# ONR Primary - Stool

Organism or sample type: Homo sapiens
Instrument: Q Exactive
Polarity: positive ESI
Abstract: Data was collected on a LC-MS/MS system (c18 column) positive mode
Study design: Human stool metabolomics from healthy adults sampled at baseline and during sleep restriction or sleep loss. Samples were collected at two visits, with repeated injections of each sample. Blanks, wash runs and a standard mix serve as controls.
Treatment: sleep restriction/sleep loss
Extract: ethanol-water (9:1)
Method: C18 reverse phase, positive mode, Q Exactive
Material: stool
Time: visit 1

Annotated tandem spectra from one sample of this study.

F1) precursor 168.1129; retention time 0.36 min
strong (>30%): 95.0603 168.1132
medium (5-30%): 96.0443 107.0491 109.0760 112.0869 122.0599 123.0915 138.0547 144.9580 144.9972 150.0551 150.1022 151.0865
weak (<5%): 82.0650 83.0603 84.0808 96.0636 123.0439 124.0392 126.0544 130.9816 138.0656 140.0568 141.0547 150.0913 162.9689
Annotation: [M+H]+ of C8H13N3O; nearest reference CCC(=O)NCCc1c[nH]cn1, or a close isomer.
Peaks:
  m/z 83.0603 C4H7N2+ loss of C4H7NO
  m/z 84.0808 C5H10N+ loss of C3H4N2O
  m/z 95.0603 C5H7N2+ loss of C3H7NO
  m/z 96.0443 C5H6NO+ loss of C3H8N2
  m/z 107.0491 C7H7O+ loss of CH7N3
  m/z 109.0760 C6H9N2+ loss of C2H5NO
  m/z 112.0869 C5H10N3+ loss of C3H4O
  m/z 122.0599 C7H8NO+ loss of CH6N2
  m/z 123.0915 C7H11N2+ loss of CH3NO
  m/z 150.1022 C8H12N3+ loss of H2O
  m/z 151.0865 C8H11N2O+ loss of NH3
  m/z 168.1132 C8H14N3O+ (precursor)

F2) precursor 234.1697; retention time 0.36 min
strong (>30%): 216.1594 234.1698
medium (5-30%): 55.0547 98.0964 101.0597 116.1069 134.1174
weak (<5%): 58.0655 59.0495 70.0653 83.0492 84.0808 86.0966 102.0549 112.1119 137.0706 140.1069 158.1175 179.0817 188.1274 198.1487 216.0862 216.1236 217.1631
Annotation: C11H24NO4+; most likely C11H23NO4 as [M+H]+. No structure assigned.
Peaks:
  m/z 55.0547 C4H7+ loss of C7H17NO4
  m/z 59.0495 C3H7O+ loss of C8H17NO3
  m/z 83.0492 C5H7O+ loss of C6H17NO3
  m/z 86.0966 C5H12N+ loss of C6H12O4
  m/z 98.0964 C6H12N+ loss of C5H12O4
  m/z 101.0597 C5H9O2+ loss of C6H15NO2
  m/z 116.1069 C6H14NO+ loss of C5H10O3
  m/z 134.1174 C6H16NO2+ loss of C5H8O2
  m/z 140.1069 C8H14NO+ loss of C3H10O3
  m/z 158.1175 C8H16NO2+ loss of C3H8O2
  m/z 198.1487 C11H20NO2+ loss of 2 H2O
  m/z 216.1594 C11H22NO3+ loss of H2O
  m/z 234.1698 C11H24NO4+ (precursor)
Possible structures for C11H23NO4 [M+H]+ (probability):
  CC(O)CN(CCCCC(=O)O)CC(C)O (in silico), p=0.11
  none of these, p=0.89

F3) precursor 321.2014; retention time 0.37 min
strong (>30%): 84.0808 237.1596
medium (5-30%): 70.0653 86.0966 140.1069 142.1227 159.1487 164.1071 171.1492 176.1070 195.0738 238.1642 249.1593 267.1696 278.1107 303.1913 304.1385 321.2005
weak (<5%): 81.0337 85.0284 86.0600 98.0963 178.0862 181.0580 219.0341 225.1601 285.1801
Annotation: C14H29N2O6+; most likely C14H28N2O6 as [M+H]+. No structure assigned.
Peaks:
  m/z 70.0653 C4H8N+
  m/z 84.0808 C5H10N+
  m/z 86.0600 C4H8NO+
  m/z 86.0966 C5H12N+
  m/z 140.1069 C8H14NO+ loss of C6H15NO5
  m/z 142.1227 C8H16NO+ loss of C6H13NO5
  m/z 159.1487 C8H19N2O+ loss of C6H10O5
  m/z 164.1071 C10H14NO+ loss of C4H15NO5
  m/z 171.1492 C9H19N2O+ loss of C5H10O5
  m/z 176.1070 C11H14NO+ loss of C3H15NO5
  m/z 237.1596 C13H21N2O2+ loss of CH8O4
  m/z 249.1593 C14H21N2O2+ loss of H8O4
  m/z 267.1696 C14H23N2O3+ loss of 3 H2O
  m/z 285.1801 C14H25N2O4+ loss of 2 H2O
  m/z 303.1913 C14H27N2O5+ loss of H2O
  m/z 321.2005 C14H29N2O6+ (precursor)
Possible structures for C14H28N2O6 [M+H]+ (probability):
  CCC(=O)NCCCCCNCC(=O)C(O)C(O)C(O)CO (in silico), p=0.20
  none of these, p=0.80

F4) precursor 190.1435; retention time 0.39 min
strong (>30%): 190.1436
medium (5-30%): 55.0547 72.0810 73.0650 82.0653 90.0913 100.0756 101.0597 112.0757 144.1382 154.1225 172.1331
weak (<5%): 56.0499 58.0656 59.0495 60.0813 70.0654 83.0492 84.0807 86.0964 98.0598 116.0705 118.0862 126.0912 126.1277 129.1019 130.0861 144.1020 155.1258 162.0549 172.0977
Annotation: C9H20NO3+; most likely C9H19NO3 as [M+H]+. No structure assigned.
Peaks:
  m/z 55.0547 C4H7+ loss of C5H13NO3
  m/z 56.0499 C3H6N+ loss of C6H14O3
  m/z 58.0656 C3H8N+ loss of C6H12O3
  m/z 59.0495 C3H7O+ loss of C6H13NO2
  m/z 70.0654 C4H8N+ loss of C5H12O3
  m/z 72.0810 C4H10N+ loss of C5H10O3
  m/z 73.0650 C4H9O+ loss of C5H11NO2
  m/z 82.0653 C5H8N+ loss of C4H12O3
  m/z 83.0492 C5H7O+ loss of C4H13NO2
  m/z 84.0807 C5H10N+ loss of C4H10O3
  m/z 86.0964 C5H12N+ loss of C4H8O3
  m/z 90.0913 C4H12NO+ loss of C5H8O2
  m/z 98.0598 C5H8NO+ loss of C4H12O2
  m/z 100.0756 C5H10NO+ loss of C4H10O2
  m/z 101.0597 C5H9O2+ loss of C4H11NO
  m/z 112.0757 C6H10NO+ loss of C3H10O2
  m/z 118.0862 C5H12NO2+ loss of C4H8O
  m/z 126.0912 C7H12NO+ loss of C2H8O2
  m/z 126.1277 C8H16N+ loss of CH2O2 + H2O
  m/z 130.0861 C6H12NO2+ loss of C3H8O
  m/z 144.1020 C7H14NO2+ loss of C2H6O
  m/z 144.1382 C8H18NO+ loss of CH2O2
  m/z 154.1225 C9H16NO+ loss of 2 H2O
  m/z 172.1331 C9H18NO2+ loss of H2O
  m/z 190.1436 C9H20NO3+ (precursor)
Possible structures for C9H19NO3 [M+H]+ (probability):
  CC(O)C(C)NCCCCC(=O)O (in silico), p=0.08
  5-(4-hydroxybutylamino)pentanoic acid, O=C(O)CCCCNCCCCO, p=0.07
  none of these, p=0.85

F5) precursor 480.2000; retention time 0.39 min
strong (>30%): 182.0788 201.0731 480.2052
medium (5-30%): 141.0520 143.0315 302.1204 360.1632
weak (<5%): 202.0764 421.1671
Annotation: Unassigned.

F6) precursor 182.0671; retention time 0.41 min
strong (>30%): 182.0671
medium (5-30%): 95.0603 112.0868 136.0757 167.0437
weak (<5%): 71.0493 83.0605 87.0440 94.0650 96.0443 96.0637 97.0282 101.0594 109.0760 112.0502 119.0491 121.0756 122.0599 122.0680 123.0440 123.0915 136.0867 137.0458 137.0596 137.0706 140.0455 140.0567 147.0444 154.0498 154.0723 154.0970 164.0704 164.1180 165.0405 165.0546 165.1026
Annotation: C6H8N5O2+; most likely C6H7N5O2 as [M+H]+. No structure assigned.
Peaks:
  m/z 83.0605 C4H7N2+ loss of C2HN3O2
  m/z 95.0603 C5H7N2+ loss of CHN3O2
  m/z 112.0502 C4H6N3O+ loss of C2H2N2O
  m/z 137.0458 C5H5N4O+ loss of CH3NO
  m/z 140.0455 C5H6N3O2+ loss of CH2N2
  m/z 154.0723 C5H8N5O+ loss of CO
  m/z 165.0405 C6H5N4O2+ loss of NH3
  m/z 167.0437 C5H5N5O2+•
  m/z 182.0671 C6H8N5O2+ (precursor)

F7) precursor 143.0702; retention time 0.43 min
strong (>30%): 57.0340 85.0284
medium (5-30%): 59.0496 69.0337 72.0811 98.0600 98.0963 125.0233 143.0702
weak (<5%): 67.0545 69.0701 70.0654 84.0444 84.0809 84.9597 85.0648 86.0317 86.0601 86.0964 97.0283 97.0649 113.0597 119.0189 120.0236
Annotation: The ion is C7H11O3+.
Peaks:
  m/z 57.0340 C3H5O+ loss of C4H6O2
  m/z 59.0496 C3H7O+ loss of C4H4O2
  m/z 69.0337 C4H5O+ loss of C3H6O2
  m/z 85.0284 C4H5O2+ loss of C3H6O
  m/z 143.0702 C7H11O3+ (precursor)

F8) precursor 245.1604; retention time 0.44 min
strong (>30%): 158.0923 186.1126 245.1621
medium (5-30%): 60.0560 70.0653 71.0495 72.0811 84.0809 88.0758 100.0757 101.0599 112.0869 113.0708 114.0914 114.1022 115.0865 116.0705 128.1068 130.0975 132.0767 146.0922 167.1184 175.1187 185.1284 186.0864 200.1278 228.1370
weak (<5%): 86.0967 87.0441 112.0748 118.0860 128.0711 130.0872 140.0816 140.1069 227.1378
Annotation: C10H21N4O3+; most likely C10H20N4O3 as [M+H]+. No structure assigned.
Peaks:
  m/z 70.0653 C4H8N+ loss of C6H13N3O3
  m/z 71.0495 C4H7O+ loss of C6H14N4O2
  m/z 72.0811 C4H10N+ loss of C6H11N3O3
  m/z 84.0809 C5H10N+ loss of C5H11N3O3
  m/z 86.0967 C5H12N+ loss of C5H9N3O3
  m/z 87.0441 C4H7O2+ loss of C6H14N4O
  m/z 88.0758 C4H10NO+ loss of C6H11N3O2
  m/z 100.0757 C5H10NO+ loss of C5H11N3O2
  m/z 101.0599 C5H9O2+ loss of C5H12N4O
  m/z 112.0748 C6H10NO+ loss of C4H11N3O2
  m/z 112.0869 C5H10N3+ loss of C5H11NO3
  m/z 113.0708 C5H9N2O+ loss of C5H12N2O2
  m/z 114.0914 C6H12NO+ loss of C4H9N3O2
  m/z 114.1022 C5H12N3+ loss of C5H9NO3
  m/z 115.0865 C5H11N2O+ loss of C5H10N2O2
  m/z 116.0705 C5H10NO2+ loss of C5H11N3O
  m/z 118.0860 C5H12NO2+ loss of C5H9N3O
  m/z 128.0711 C6H10NO2+ loss of C4H11N3O
  m/z 128.1068 C7H14NO+ loss of C3H7N3O2
  m/z 130.0872 C6H12NO2+ loss of C4H9N3O
  m/z 130.0975 C5H12N3O+ loss of C5H9NO2
  m/z 132.0767 C4H10N3O2+ loss of C6H11NO
  m/z 140.0816 C6H10N3O+ loss of C4H11NO2
  m/z 140.1069 C8H14NO+ loss of C2H7N3O2
  m/z 146.0922 C5H12N3O2+ loss of C5H9NO
  m/z 158.0923 C6H12N3O2+ loss of C4H9NO
  m/z 167.1184 C9H15N2O+ loss of CH6N2O2
  m/z 175.1187 C6H15N4O2+ loss of C4H6O
  m/z 185.1284 C9H17N2O2+ loss of CH4N2O
  m/z 186.0864 C7H12N3O3+ loss of C3H9N
  m/z 186.1126 C9H16NO3+ loss of CH5N3
  m/z 245.1621 C10H21N4O3+ (precursor)
